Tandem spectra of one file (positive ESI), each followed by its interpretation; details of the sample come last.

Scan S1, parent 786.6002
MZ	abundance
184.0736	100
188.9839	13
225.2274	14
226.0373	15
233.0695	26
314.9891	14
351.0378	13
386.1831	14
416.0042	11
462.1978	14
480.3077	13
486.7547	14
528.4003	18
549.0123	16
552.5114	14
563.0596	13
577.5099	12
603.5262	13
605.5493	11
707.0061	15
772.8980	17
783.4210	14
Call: Fragments are those of a phosphatidylcholine. Mass fits PC 36:2, C44H84NO8P, as [M+H]+. Only the total of carbons and double bonds is known. Elutes at 457 s.
Fragment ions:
- 605.5493 C39H73O4+
- 528.4003 C26H59NO7P+
- 480.3077 C23H47NO7P+
- 386.1831 C19H31O6P+•
- 184.0736 C5H15NO4P+

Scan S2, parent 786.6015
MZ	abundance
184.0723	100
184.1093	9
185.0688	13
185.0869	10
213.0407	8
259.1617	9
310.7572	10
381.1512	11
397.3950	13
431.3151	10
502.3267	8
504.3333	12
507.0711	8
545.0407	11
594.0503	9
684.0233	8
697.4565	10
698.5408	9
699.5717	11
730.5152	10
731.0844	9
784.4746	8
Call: Fragments are those of a phosphatidylcholine. Mass fits PC 36:2, C44H84NO8P, as [M+H]+. Only the total of carbons and double bonds is known. Elutes at 494 s.
Fragment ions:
- 502.3267 C26H49NO6P+
- 431.3151 C27H43O4+
- 185.0688 C8H11NO4+•
- 184.1093 C6H19NO3P+
- 184.0723 C5H15NO4P+

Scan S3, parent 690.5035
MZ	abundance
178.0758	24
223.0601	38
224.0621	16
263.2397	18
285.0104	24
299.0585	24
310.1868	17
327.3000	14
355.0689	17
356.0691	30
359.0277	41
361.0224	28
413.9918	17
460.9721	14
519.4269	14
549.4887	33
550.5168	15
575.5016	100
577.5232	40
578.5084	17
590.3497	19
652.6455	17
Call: Fragments are those of a phosphatidylethanolamine. Mass fits PE 32:1, C37H72NO8P, as [M+H]+. Sum composition; the individual chains are not resolved. Elutes at 568 s.
Fragment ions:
- 550.5168 C35H68NO3+
- 549.4887 C35H65O4+
- 223.0601 C11H11O5+

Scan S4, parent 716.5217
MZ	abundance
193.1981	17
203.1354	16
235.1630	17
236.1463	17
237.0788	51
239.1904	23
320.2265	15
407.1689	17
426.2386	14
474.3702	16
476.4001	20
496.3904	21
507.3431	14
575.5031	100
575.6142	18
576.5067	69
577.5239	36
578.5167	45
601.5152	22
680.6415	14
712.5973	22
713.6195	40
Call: [M+H]+ of PE 34:2, C39H74NO8P (rule-based lipid annotation). Only the total of carbons and double bonds is known. Elutes at 581 s.
Fragment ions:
- 575.5031 C37H67O4+
- 507.3431 C26H52O7P+
- 496.3904 C29H55NO3P+
- 474.3702 C26H53NO4P+
- 407.1689 C17H30NO8P+•
- 237.0788 C15H11NO2+•

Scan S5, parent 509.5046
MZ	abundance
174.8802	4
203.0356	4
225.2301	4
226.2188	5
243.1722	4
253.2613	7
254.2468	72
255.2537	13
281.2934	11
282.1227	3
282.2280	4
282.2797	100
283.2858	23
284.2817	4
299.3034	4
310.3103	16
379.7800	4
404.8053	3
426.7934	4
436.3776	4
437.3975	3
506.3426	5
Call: C32H65N2O2+; most likely C32H64N2O2 as [M+H]+. No structure assigned. Class: Fatty Acyls. Elutes at 637 s.
Structure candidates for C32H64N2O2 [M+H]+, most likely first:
- N-[2-(tetradecanoylamino)ethyl]hexadecanamide, CCCCCCCCCCCCCCCC(=O)NCCNC(=O)CCCCCCCCCCCCC (0.50)
- other (0.50)
Fragment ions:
- 310.3103 C20H40NO+
- 282.2797 C18H36NO+
- 254.2468 C16H32NO+

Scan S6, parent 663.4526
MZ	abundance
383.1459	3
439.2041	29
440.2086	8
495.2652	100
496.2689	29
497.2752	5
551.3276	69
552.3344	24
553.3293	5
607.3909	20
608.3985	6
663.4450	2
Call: Level 2: Tris(2,4-di-tert-butylphenyl)phosphate | C42H63O4P | [M+H]+ | CC(C)(C)c1ccc(OP(=O)(Oc2ccc(C(C)(C)C)cc2C(C)(C)C)Oc2ccc(C(C)(C)C)cc2C(C)(C)C)c(C(C)(C)C)c1 No standard was run, so an isomer is possible. Class: Organic acids and derivatives > Organic phosphoric acids and derivatives. Elutes at 681 s.
Fragment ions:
- 607.3909 C38H56O4P+ loss of C4H8
- 552.3344 C34H49O4P+•
- 551.3276 C34H48O4P+
- 495.2652 C30H40O4P+
- 439.2041 C26H32O4P+

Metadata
Acquired on: maXis
Study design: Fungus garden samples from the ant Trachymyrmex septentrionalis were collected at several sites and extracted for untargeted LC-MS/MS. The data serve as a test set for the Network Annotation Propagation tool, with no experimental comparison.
Method: C18 reversed phase, ESI, maXis Q-TOF
Run type: blank
Title: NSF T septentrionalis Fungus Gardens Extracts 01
